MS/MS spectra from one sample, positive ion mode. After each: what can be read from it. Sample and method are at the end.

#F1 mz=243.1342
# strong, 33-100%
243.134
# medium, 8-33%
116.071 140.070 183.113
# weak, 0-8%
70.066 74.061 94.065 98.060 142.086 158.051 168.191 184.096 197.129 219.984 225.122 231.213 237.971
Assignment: Ion formula C11H19N2O4+; adduct and structure open. Likely class: Carboxylic acids and derivatives. Elutes at 0.9 min.
Annotated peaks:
- 70.066 C4H8N+ (C7H11NO4 lost)
- 74.061 C3H8NO+ (C8H11NO3 lost)
- 94.065 C6H8N+ (C5H11NO4 lost)
- 98.060 C5H8NO+ (C6H11NO3 lost)
- 116.071 C5H10NO2+ (C6H9NO2 lost)
- 140.070 C7H10NO2+ (C4H9NO2 lost)
- 142.086 C7H12NO2+ (C4H7NO2 lost)
- 183.113 C9H15N2O2+ (C2H4O2 lost)
- 197.129 C10H17N2O2+ (CH2O2 lost)
- 243.134 C11H19N2O4+ (precursor)

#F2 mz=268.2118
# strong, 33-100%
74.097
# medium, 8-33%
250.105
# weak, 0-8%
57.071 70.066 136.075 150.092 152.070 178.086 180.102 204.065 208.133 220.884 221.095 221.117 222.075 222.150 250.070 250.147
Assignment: Unassigned. Elutes at 1.4 min.

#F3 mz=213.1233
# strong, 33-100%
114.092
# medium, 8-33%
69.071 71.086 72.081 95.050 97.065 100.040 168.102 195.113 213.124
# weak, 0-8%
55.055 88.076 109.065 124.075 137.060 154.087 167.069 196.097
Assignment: Ion formula C10H17N2O3+; adduct and structure open. Elutes at 1.4 min.
Annotated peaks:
- 55.055 C4H7+ (C6H10N2O3 lost)
- 69.071 C5H9+ (C5H8N2O3 lost)
- 71.086 C5H11+ (C5H6N2O3 lost)
- 72.081 C4H10N+ (C6H7NO3 lost)
- 88.076 C4H10NO+ (C6H7NO2 lost)
- 95.050 C6H7O+ (C4H10N2O2 lost)
- 97.065 C6H9O+ (C4H8N2O2 lost)
- 100.040 C4H6NO2+ (C6H11NO lost)
- 109.065 C7H9O+ (C3H8N2O2 lost)
- 114.092 C6H12NO+ (C4H5NO2 lost)
- 124.075 C7H10NO+ (C3H7NO2 lost)
- 137.060 C8H9O2+ (C2H8N2O lost)
- 154.087 C8H12NO2+ (C2H5NO lost)
- 168.102 C9H14NO2+ (CH3NO lost)
- 195.113 C10H15N2O2+ (H2O lost)
- 196.097 C10H14NO3+ (NH3 lost)
- 213.124 C10H17N2O3+ (precursor)

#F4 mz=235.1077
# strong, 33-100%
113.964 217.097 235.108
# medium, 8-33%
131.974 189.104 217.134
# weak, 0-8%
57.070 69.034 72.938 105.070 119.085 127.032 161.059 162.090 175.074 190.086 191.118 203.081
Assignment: Ion formula C12H15N2O3+; adduct and structure open. Elutes at 1.5 min.
Annotated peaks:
- 57.070 C4H9+ (C8H6N2O3 lost)
- 69.034 C4H5O+ (C8H10N2O2 lost)
- 105.070 C8H9+ (C4H6N2O3 lost)
- 119.085 C9H11+ (C3H4N2O3 lost)
- 189.104 C11H13N2O+ (CH2O2 lost)
- 190.086 C11H12NO2+ (CH3NO lost)
- 191.118 C11H15N2O+ (CO2 lost)
- 217.097 C12H13N2O2+ (H2O lost)
- 235.108 C12H15N2O3+ (precursor)

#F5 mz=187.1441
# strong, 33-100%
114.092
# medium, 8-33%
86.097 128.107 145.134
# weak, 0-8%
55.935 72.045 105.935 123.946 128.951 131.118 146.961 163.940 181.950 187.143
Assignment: Likely formula C9H18N2O2 ([M+H]+, ion C9H19N2O2+). Likely class: Carboxylic acids and derivatives. Elutes at 1.7 min.
Annotated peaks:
- 86.097 C5H12N+ (C4H7NO2 lost)
- 114.092 C6H12NO+ (C3H7NO lost)
- 128.107 C7H14NO+ (C2H5NO lost)
- 145.134 C7H17N2O+ (C2H2O lost)
- 187.143 C9H19N2O2+ (precursor)
Possible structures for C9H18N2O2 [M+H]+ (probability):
- 0.07 N-(4-acetamidobutyl)propanamide, CCC(=O)NCCCCNC(C)=O (in silico)
- 0.07 N-(5-acetamidopentyl)acetamide, CC(=O)NCCCCCNC(C)=O
- 0.86 something else

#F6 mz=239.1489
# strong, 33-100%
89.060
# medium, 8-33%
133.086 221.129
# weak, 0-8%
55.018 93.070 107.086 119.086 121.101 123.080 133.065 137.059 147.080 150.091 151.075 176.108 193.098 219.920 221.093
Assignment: Likely formula C10H22O6 ([M+H]+, ion C10H23O6+). Elutes at 1.8 min.
Annotated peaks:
- 89.060 C4H9O2+ (C6H14O4 lost)
- 133.086 C6H13O3+ (C4H10O3 lost)
Possible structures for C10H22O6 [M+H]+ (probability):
- 0.43 pentaethylene glycol, OCCOCCOCCOCCOCCO
- 0.57 something else

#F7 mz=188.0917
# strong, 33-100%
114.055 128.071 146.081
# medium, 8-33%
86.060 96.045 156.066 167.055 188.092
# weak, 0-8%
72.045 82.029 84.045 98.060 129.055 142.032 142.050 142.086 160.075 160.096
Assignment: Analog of Oxaceprol (CC(=O)N1CC(O)CC1C(=O)O); mass difference +14.0157, +CH2. That gives C8H13NO4 ([M+H]+). The link is tentative. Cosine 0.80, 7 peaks. Elutes at 2.1 min.
Annotated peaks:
- 86.060 C4H8NO+ (C4H6O3 lost)
- 114.055 C5H8NO2+ (C3H6O2 lost)
- 128.071 C6H10NO2+ (C2H4O2 lost)
- 142.086 C7H12NO2+ (CH2O2 lost)
- 146.081 C6H12NO3+ (C2H2O lost)
- 156.066 C7H10NO3+ (CH4O lost)
- 188.092 C8H14NO4+ (precursor)

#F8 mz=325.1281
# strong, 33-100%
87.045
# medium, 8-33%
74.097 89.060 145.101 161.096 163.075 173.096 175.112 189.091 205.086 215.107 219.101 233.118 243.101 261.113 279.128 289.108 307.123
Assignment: Likely formula C16H20O7 ([M+H]+, ion C16H21O7+). Elutes at 3.3 min.
Annotated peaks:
- 87.045 C4H7O2+
- 89.060 C4H9O2+
- 145.101 C11H13+ (C5H8O7 lost)
- 161.096 C11H13O+ (C5H8O6 lost)
- 163.075 C10H11O2+ (C6H10O5 lost)
- 173.096 C12H13O+ (C4H8O6 lost)
- 175.112 C12H15O+ (C4H6O6 lost)
- 189.091 C12H13O2+ (C4H8O5 lost)
- 205.086 C12H13O3+ (C4H8O4 lost)
- 215.107 C14H15O2+ (C2H6O5 lost)
- 233.118 C14H17O3+ (C2H4O4 lost)
- 261.113 C15H17O4+ (CH2O2 + H2O lost)
- 289.108 C16H17O5+ (2 H2O lost)

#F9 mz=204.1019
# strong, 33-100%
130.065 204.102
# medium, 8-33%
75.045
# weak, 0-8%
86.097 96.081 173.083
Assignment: Ion formula C12H14NO2+; adduct and structure open. Elutes at 3.4 min.
Annotated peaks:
- 75.045 C3H7O2+ (C9H7N lost)
- 130.065 C9H8N+ (C3H6O2 lost)
- 204.102 C12H14NO2+ (precursor)

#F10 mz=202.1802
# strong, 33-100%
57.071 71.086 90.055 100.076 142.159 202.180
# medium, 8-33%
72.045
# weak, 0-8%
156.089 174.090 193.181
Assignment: Likely formula C11H23NO2 ([M+H]+, ion C11H24NO2+). Likely class: Carboxylic acids and derivatives. Elutes at 3.7 min.
Annotated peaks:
- 57.071 C4H9+ (C7H15NO2 lost)
- 71.086 C5H11+ (C6H13NO2 lost)
- 72.045 C3H6NO+ (C8H18O lost)
- 90.055 C3H8NO2+ (C8H16 lost)
- 100.076 C5H10NO+ (C6H14O lost)
- 142.159 C9H20N+ (C2H4O2 lost)
- 202.180 C11H24NO2+ (precursor)

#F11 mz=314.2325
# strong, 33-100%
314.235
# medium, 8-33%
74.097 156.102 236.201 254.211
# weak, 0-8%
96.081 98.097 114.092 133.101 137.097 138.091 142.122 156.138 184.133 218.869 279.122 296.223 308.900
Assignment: Ion formula C17H32NO4+; adduct and structure open. Elutes at 3.8 min.
Annotated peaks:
- 74.097 C4H12N+
- 96.081 C6H10N+
- 98.097 C6H12N+
- 114.092 C6H12NO+
- 133.101 C10H13+ (C7H19NO4 lost)
- 137.097 C9H13O+ (C8H19NO3 lost)
- 138.091 C8H12NO+ (C9H20O3 lost)
- 156.102 C8H14NO2+ (C9H18O2 lost)
- 156.138 C9H18NO+ (C8H14O3 lost)
- 184.133 C10H18NO2+ (C7H14O2 lost)
- 236.201 C15H26NO+ (C2H6O3 lost)
- 296.223 C17H30NO3+ (H2O lost)
- 314.235 C17H32NO4+ (precursor)

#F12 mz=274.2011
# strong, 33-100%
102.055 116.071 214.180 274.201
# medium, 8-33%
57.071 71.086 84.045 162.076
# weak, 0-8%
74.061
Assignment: Likely formula C14H27NO4 ([M+H]+, ion C14H28NO4+). Likely class: Carboxylic acids and derivatives. Elutes at 4.0 min.
Annotated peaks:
- 57.071 C4H9+
- 71.086 C5H11+
- 74.061 C3H8NO+
- 84.045 C4H6NO+ (C10H22O3 lost)
- 102.055 C4H8NO2+ (C10H20O2 lost)
- 116.071 C5H10NO2+ (C9H18O2 lost)
- 162.076 C6H12NO4+ (C8H16 lost)
- 214.180 C12H24NO2+ (C2H4O2 lost)
- 274.201 C14H28NO4+ (precursor)
Possible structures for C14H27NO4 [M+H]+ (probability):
- 0.36 3-[2-carboxyethyl(octyl)amino]propanoic acid, CCCCCCCCN(CCC(=O)O)CCC(=O)O
- 0.18 3-[2-carboxyethyl(2-ethylhexyl)amino]propanoic acid, CCCCC(CC)CN(CCC(=O)O)CCC(=O)O
- 0.46 something else

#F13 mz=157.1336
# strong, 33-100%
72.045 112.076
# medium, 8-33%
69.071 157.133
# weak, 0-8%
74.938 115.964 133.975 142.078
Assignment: Likely formula C8H16N2O ([M+H]+, ion C8H17N2O+). Elutes at 4.6 min.
Annotated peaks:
- 69.071 C5H9+ (C3H8N2O lost)
- 72.045 C3H6NO+ (C5H11N lost)
- 112.076 C6H10NO+ (C2H7N lost)
- 157.133 C8H17N2O+ (precursor)
Possible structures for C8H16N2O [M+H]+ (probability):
- 0.43 N,N-dimethylpiperidine-1-carboxamide, CN(C)C(=O)N1CCCCC1
- 0.57 something else

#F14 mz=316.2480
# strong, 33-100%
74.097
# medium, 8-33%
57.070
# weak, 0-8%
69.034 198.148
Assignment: Ion formula C17H34NO4+; adduct and structure open. Elutes at 4.6 min.
Annotated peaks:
- 57.070 C4H9+
- 74.097 C4H12N+

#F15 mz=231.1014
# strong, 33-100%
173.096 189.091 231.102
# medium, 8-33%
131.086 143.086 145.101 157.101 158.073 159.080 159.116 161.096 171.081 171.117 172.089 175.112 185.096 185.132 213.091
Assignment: Ion formula C14H15O3+; adduct and structure open. Elutes at 5.1 min.
Annotated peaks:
- 131.086 C10H11+ (C4H4O3 lost)
- 143.086 C11H11+ (C3H4O3 lost)
- 145.101 C11H13+ (C3H2O3 lost)
- 157.101 C12H13+ (C2H2O3 lost)
- 159.080 C11H11O+ (C3H4O2 lost)
- 159.116 C12H15+ (C2O3 lost)
- 161.096 C11H13O+ (C3H2O2 lost)
- 171.081 C12H11O+ (C2H4O2 lost)
- 172.089 C12H12O+•
- 173.096 C12H13O+ (C2H2O2 lost)
- 175.112 C12H15O+ (C2O2 lost)
- 185.096 C13H13O+ (CH2O2 lost)
- 189.091 C12H13O2+ (C2H2O lost)
- 213.091 C14H13O2+ (H2O lost)
- 231.102 C14H15O3+ (precursor)

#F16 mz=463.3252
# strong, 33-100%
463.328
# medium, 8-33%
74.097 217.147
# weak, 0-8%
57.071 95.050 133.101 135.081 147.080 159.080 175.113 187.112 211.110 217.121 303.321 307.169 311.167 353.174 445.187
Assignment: Likely formula C23H44N4O4 ([M+Na]+, ion C23H44N4NaO4+). Another ion of the same compound would help confirm this. Elutes at 5.2 min.
Annotated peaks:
- 57.071 C4H9+
- 74.097 C4H12N+
- 95.050 C6H7O+
- 133.101 C10H13+
- 135.081 C9H11O+
- 147.080 C10H11O+
- 159.080 C11H11O+
- 175.113 C12H15O+
- 187.112 C13H15O+
- 217.121 C12H18NaO2+
- 217.147 C14H19NO+•
- 463.328 C23H44N4NaO4+ (precursor)

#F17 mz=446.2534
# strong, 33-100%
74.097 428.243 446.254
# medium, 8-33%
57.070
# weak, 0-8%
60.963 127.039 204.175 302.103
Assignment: Best formula C25H35NO6 as [M+H]+; not identified further. Elutes at 5.3 min.
Annotated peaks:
- 57.070 C4H9+
- 74.097 C4H12N+
- 204.175 C14H22N+
- 428.243 C25H34NO5+ (H2O lost)
- 446.254 C25H36NO6+ (precursor)

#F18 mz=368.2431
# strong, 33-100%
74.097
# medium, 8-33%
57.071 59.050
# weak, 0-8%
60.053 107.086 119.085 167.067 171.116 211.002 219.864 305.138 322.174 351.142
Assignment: Ion formula C20H34NO5+; adduct and structure open. Elutes at 5.4 min.
Annotated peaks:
- 57.071 C4H9+
- 59.050 C3H7O+
- 74.097 C4H12N+

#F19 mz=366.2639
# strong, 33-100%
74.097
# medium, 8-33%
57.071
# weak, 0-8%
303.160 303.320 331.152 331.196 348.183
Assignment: Ion formula C21H36NO4+; adduct and structure open. Elutes at 6.7 min.
Annotated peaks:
- 57.071 C4H9+
- 74.097 C4H12N+

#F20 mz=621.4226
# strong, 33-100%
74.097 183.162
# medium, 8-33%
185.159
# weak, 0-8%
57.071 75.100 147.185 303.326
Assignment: Unassigned. Elutes at 6.9 min.

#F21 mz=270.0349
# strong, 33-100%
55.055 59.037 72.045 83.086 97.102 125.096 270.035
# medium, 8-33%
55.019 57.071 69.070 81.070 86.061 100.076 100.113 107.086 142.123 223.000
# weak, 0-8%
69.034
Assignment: Ion C12H13ClNO2S+; neutral C12H12ClNO2S, RDBE 7; structure open. Elutes at 7.0 min.
Annotated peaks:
- 55.019 C3H3O+
- 55.055 C4H7+
- 57.071 C4H9+
- 69.034 C4H5O+
- 69.070 C5H9+
- 72.045 C3H6NO+ (C9H7ClOS lost)
- 81.070 C6H9+ (C6H4ClNO2S lost)
- 83.086 C6H11+ (C6H2ClNO2S lost)
- 86.061 C4H8NO+ (C8H5ClOS lost)
- 100.076 C5H10NO+ (C7H3ClOS lost)
- 107.086 C8H11+ (C4H2ClNO2S lost)
- 270.035 C12H13ClNO2S+ (precursor)

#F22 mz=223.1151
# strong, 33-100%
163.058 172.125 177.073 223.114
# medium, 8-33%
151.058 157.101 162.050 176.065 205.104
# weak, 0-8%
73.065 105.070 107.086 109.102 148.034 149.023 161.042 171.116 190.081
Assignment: Ion formula C13H19OS+; adduct and structure open. Likely class: Thiophenols. Elutes at 7.1 min.
Annotated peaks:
- 73.065 C4H9O+ (C9H10S lost)
- 109.102 C8H13+ (C5H6OS lost)
- 151.058 C9H11S+ (C4H8O lost)
- 157.101 C12H13+ (CH6OS lost)
- 162.050 C10H10S+•
- 163.058 C10H11S+ (C3H8O lost)
- 172.125 C13H16+•
- 176.065 C11H12S+•
- 177.073 C11H13S+ (C2H6O lost)
- 205.104 C13H17S+ (H2O lost)
- 223.114 C13H19OS+ (precursor)

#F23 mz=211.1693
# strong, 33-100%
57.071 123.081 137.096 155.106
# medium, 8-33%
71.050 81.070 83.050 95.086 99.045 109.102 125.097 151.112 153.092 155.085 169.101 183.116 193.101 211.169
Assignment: Likely formula C13H22O2 ([M+H]+, ion C13H23O2+). Elutes at 7.8 min.
Annotated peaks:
- 57.071 C4H9+ (C9H14O2 lost)
- 71.050 C4H7O+ (C9H16O lost)
- 81.070 C6H9+ (C7H14O2 lost)
- 83.050 C5H7O+ (C8H16O lost)
- 95.086 C7H11+ (C6H12O2 lost)
- 99.045 C5H7O2+ (C8H16 lost)
- 109.102 C8H13+ (C5H10O2 lost)
- 123.081 C8H11O+ (C5H12O lost)
- 125.097 C8H13O+ (C5H10O lost)
- 137.096 C9H13O+ (C4H10O lost)
- 151.112 C10H15O+ (C3H8O lost)
- 153.092 C9H13O2+ (C4H10 lost)
- 155.106 C9H15O2+ (C4H8 lost)
- 211.169 C13H23O2+ (precursor)

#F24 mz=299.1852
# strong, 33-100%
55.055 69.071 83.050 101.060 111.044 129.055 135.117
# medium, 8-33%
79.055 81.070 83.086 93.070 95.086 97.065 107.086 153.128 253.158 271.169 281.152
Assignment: Ion formula C16H27O5+; adduct and structure open. Elutes at 8.0 min.
Annotated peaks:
- 55.055 C4H7+
- 69.071 C5H9+
- 79.055 C6H7+
- 81.070 C6H9+
- 83.050 C5H7O+
- 83.086 C6H11+
- 93.070 C7H9+
- 95.086 C7H11+
- 97.065 C6H9O+
- 101.060 C5H9O2+ (C11H18O3 lost)
- 107.086 C8H11+ (C8H16O5 lost)
- 111.044 C6H7O2+ (C10H20O3 lost)
- 129.055 C6H9O3+ (C10H18O2 lost)
- 135.117 C10H15+ (C6H12O5 lost)
- 153.128 C10H17O+ (C6H10O4 lost)

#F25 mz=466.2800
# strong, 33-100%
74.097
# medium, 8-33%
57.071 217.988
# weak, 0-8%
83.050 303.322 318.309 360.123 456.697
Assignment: No annotation. Elutes at 8.0 min.

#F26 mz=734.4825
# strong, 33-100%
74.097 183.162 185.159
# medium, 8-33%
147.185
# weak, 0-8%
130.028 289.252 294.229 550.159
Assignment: No annotation. Elutes at 8.5 min.

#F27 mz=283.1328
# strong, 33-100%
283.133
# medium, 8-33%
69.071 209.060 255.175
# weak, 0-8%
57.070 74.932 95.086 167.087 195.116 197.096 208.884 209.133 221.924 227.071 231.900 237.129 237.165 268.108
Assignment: Ion formula C18H19O3+; adduct and structure open. Elutes at 8.7 min.
Annotated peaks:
- 57.070 C4H9+
- 69.071 C5H9+
- 95.086 C7H11+ (C11H8O3 lost)
- 195.116 C15H15+ (C3H4O3 lost)
- 197.096 C14H13O+ (C4H6O2 lost)
- 209.060 C14H9O2+ (C4H10O lost)
- 209.133 C16H17+ (C2H2O3 lost)
- 227.071 C14H11O3+ (C4H8 lost)
- 237.129 C17H17O+ (CH2O2 lost)
- 283.133 C18H19O3+ (precursor)

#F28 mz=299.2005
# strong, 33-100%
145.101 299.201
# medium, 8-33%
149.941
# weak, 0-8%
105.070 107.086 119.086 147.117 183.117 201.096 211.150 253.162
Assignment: Ion formula C20H27O2+; adduct and structure open. Elutes at 8.8 min.
Annotated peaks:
- 105.070 C8H9+ (C12H18O2 lost)
- 107.086 C8H11+ (C12H16O2 lost)
- 119.086 C9H11+ (C11H16O2 lost)
- 145.101 C11H13+ (C9H14O2 lost)
- 147.117 C11H15+ (C9H12O2 lost)
- 183.117 C14H15+ (C6H12O2 lost)
- 299.201 C20H27O2+ (precursor)
Possible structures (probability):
- 0.30 CC(C)(O)c1ccc2c(c1)CCC1C(C)(C(=O)O)CCCC21C as [M+H-H2O]+
- 0.12 C#CC1(O)CCC2C3CCC4=CC(O)CCC4=C3CCC21C as [M+H]+
- 0.06 CC(C)c1ccc2c(c1)C(O)CC1C(C)(C(=O)O)CCCC21C as [M+H-H2O]+
- 0.04 C=CCc1ccc2c(c1)CCC1C(C)(C(=O)O)CCCC21C as [M+H]+
- 0.04 C=C(C)c1ccc2c(c1)CCC1C(C)(C(=O)O)CCCC21C as [M+H]+
- 0.44 something else

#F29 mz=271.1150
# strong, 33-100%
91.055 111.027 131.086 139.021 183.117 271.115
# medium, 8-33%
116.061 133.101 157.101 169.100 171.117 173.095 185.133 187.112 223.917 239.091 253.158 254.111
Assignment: Ion formula C17H19OS+; adduct and structure open. Elutes at 9.5 min.
Annotated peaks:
- 91.055 C7H7+ (C10H12OS lost)
- 111.027 C6H7S+ (C11H12O lost)
- 131.086 C10H11+ (C7H8OS lost)
- 133.101 C10H13+ (C7H6OS lost)
- 139.021 C7H7OS+ (C10H12 lost)
- 157.101 C12H13+ (C5H6OS lost)
- 171.117 C13H15+ (C4H4OS lost)
- 183.117 C14H15+ (C3H4OS lost)
- 185.133 C14H17+ (C3H2OS lost)
- 187.112 C13H15O+ (C4H4S lost)
- 271.115 C17H19OS+ (precursor)

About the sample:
Source given for the study: environmental samples
Mass spectrometer: Q Exactive
Setting: shipboard incubation experiment
Material: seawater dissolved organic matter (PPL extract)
Method: LC-MS/MS positive mode, Q Exactive
Title: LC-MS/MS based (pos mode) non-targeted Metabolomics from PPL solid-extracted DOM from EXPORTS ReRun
